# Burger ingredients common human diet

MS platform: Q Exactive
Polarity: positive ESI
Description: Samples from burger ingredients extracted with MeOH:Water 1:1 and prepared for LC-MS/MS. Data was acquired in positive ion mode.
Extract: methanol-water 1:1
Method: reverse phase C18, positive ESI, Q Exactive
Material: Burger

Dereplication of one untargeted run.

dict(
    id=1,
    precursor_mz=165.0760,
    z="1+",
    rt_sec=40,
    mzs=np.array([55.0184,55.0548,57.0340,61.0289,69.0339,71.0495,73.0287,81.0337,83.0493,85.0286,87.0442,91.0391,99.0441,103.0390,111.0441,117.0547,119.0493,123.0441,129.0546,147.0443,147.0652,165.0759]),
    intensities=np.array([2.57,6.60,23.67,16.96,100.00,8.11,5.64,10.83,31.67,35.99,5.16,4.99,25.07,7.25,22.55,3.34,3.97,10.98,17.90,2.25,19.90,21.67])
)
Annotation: Ion formula C6H13O5+; adduct and structure open.
Assigned peaks: m/z 55.0548 C4H7+; m/z 57.0340 C3H5O+; m/z 61.0289 C2H5O2+; m/z 69.0339 C4H5O+; m/z 71.0495 C4H7O+; m/z 73.0287 C3H5O2+; m/z 81.0337 C5H5O+; m/z 83.0493 C5H7O+; m/z 85.0286 C4H5O2+; m/z 87.0442 C4H7O2+; m/z 91.0391 C3H7O3+; m/z 99.0441 C5H7O2+; m/z 103.0390 C4H7O3+; m/z 111.0441 C6H7O2+; m/z 129.0546 C6H9O3+; m/z 147.0652 C6H11O4+; m/z 165.0759 precursor

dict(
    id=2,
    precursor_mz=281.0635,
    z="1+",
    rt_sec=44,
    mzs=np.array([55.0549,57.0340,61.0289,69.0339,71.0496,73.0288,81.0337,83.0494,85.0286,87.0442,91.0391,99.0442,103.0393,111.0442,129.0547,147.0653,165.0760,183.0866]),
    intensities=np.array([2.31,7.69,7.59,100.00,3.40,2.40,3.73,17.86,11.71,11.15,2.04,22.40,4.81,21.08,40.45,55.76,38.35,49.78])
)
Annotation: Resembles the [M+H]+ spectrum of Sorbitol-6-phosphate (O=P(O)(O)OCC(O)C(O)C(O)C(O)CO, m/z 263.0526); the precursor differs by +H2O. (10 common, 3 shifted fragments) That gives C6H18O10P+. The formula is firmer than the structure.
Assigned peaks: m/z 55.0549 C4H7+; m/z 57.0340 C3H5O+; m/z 61.0289 C2H5O2+; m/z 69.0339 C4H5O+; m/z 71.0496 C4H7O+; m/z 73.0288 C3H5O2+; m/z 81.0337 C5H5O+; m/z 83.0494 C5H7O+; m/z 85.0286 C4H5O2+; m/z 87.0442 C4H7O2+; m/z 91.0391 C3H7O3+; m/z 99.0442 C5H7O2+; m/z 103.0393 C4H7O3+; m/z 111.0442 C6H7O2+; m/z 129.0547 C6H9O3+; m/z 147.0653 C6H11O4+; m/z 183.0866 C6H15O6+

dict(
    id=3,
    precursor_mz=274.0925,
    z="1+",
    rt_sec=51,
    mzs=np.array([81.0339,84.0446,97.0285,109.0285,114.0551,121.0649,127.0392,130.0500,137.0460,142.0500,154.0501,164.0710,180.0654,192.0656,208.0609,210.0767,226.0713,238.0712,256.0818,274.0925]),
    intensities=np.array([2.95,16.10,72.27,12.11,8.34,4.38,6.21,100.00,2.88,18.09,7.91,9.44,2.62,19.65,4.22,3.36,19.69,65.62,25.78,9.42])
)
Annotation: Ion formula C11H16NO7+; adduct and structure open.
Assigned peaks: m/z 84.0446 C4H6NO+; m/z 97.0285 C5H5O2+; m/z 109.0285 C6H5O2+; m/z 114.0551 C5H8NO2+; m/z 121.0649 C8H9O+; m/z 127.0392 C6H7O3+; m/z 130.0500 C5H8NO3+; m/z 142.0500 C6H8NO3+; m/z 154.0501 C7H8NO3+; m/z 164.0710 C9H10NO2+; m/z 192.0656 C10H10NO3+; m/z 208.0609 C10H10NO4+; m/z 226.0713 C10H12NO5+; m/z 238.0712 C11H12NO5+; m/z 256.0818 C11H14NO6+; m/z 274.0925 precursor
Ranked candidates for C11H17NO8 [M+H-H2O]+: N-Fructosyl pyroglutamate, O=C(O)C1CCC(=O)N1CC1(O)OC(CO)C(O)C1O: 12%; O=C(O)C1CCC(=O)N1CC1(O)OCC(O)C(O)C1O: 7%; O=C(CN1C(=O)CCC1C(=O)O)C(O)C(O)C(O)CO: 4%; something else: 77%
